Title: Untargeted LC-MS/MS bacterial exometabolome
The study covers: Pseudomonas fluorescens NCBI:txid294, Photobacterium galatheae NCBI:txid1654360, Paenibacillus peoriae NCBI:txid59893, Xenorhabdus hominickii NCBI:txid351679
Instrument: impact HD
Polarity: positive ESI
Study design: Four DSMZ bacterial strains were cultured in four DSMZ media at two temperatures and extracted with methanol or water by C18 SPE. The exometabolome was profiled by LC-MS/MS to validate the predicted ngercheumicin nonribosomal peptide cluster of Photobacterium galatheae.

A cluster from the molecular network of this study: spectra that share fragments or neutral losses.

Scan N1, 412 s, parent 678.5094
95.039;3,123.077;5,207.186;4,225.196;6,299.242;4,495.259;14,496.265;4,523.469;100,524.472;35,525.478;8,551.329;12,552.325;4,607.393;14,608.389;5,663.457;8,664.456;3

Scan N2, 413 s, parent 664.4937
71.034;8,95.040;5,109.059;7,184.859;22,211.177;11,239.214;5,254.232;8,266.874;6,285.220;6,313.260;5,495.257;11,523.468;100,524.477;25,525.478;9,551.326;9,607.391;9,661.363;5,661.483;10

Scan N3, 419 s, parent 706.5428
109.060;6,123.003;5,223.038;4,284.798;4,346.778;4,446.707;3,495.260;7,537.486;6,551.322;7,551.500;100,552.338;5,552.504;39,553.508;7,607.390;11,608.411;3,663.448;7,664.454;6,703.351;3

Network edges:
N2 to N1: +14.016, +CH2
N1 to N3: +28.033, +C2H4

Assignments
N2: [M+H]+ of PE 30:0, C35H70NO8P (rule-based lipid annotation).
N1: Composition C36H73NO8P+; not identified further.
N3: Composition C38H77NO8P+; not identified further.
